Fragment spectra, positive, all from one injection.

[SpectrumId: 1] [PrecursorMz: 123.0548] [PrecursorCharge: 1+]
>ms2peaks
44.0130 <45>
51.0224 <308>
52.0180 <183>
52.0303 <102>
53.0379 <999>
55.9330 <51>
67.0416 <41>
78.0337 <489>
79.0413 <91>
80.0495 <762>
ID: C6H6N2O, seen as [M+H]+. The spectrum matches Nicotinamide, N=C(O)c1cccnc1 (MSI level 2). Compound class: Pyridines and derivatives. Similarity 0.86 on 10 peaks. Retention 111 s.
Peaks:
  80.0495: C5H6N+ loss of HNCO
  78.0337: C5H4N+ loss of CH3NO
  53.0379: C4H5+ loss of C2H2N2O
  52.0180: C3H2N+ loss of C3H5NO
  51.0224: C4H3+ loss of C2H4N2O

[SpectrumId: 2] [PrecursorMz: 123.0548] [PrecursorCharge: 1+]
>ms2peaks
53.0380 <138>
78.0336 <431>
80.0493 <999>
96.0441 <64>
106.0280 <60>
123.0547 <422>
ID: Putatively Nicotinamide (C6H6N2O, [M+H]+): N=C(O)c1cccnc1. Class: Organoheterocyclic compounds > Pyridines and derivatives. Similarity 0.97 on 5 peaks. Retention 111 s.
Peaks:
  123.0547: precursor
  106.0280: C6H4NO+ loss of NH3
  96.0441: C5H6NO+ loss of HCN
  80.0493: C5H6N+ loss of HNCO
  78.0336: C5H4N+ loss of CH3NO
  53.0380: C4H5+ loss of C2H2N2O

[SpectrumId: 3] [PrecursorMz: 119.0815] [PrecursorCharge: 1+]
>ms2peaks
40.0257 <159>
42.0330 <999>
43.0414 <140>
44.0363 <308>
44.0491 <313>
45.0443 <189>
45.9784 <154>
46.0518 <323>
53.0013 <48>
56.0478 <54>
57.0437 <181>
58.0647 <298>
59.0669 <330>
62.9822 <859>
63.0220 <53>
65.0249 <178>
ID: Composition C4H11N2O2+; not identified further. Class: Carboxylic acids and derivatives. Confidence 0.93. Retention 111 s.
Peaks:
  65.0249: C4H3N+•
  58.0647: C3H8N+ loss of CH3NO2
  57.0437: C2H5N2+ loss of C2H6O2
  53.0013: C3HO+ loss of CH10N2O
  44.0491: C2H6N+ loss of C2H5NO2
  42.0330: C2H4N+ loss of C2H7NO2

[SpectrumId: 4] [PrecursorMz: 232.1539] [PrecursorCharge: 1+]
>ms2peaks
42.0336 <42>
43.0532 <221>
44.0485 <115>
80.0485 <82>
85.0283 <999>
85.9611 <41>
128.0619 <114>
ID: Composition C11H22NO4+; not identified further. Class: Fatty Acyls. Confidence 1.00. Retention 110 s.
Peaks:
  128.0619: C10H8+•
  85.0283: C4H5O2+ loss of C7H17NO2
  80.0485: C5H6N+ loss of C6H16O4
  44.0485: C2H6N+ loss of C9H16O4
  43.0532: C3H7+ loss of C8H15NO4
  42.0336: C2H4N+ loss of C9H18O4

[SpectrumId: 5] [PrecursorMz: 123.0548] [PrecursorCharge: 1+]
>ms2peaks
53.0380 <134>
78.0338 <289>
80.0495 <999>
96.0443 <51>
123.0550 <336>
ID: Level 2: Nicotinamide | C6H6N2O | [M+H]+ | N=C(O)c1cccnc1 No standard was run, so an isomer is possible. Belongs to Pyridines and derivatives. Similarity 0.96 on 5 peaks. Retention 112 s.
Peaks:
  123.0550: precursor
  96.0443: C5H6NO+ loss of HCN
  80.0495: C5H6N+ loss of HNCO
  78.0338: C5H4N+ loss of CH3NO
  53.0380: C4H5+ loss of C2H2N2O

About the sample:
Organism: Aspergillus section Flavi
Mass spectrometer: Agilent Quadrupole Time-of-Flight LC/MS
Medium: Czapek yeast agar (CYA)
Material: agar culture plugs
Extract: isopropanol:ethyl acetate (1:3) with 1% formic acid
Time: 7 days
Study: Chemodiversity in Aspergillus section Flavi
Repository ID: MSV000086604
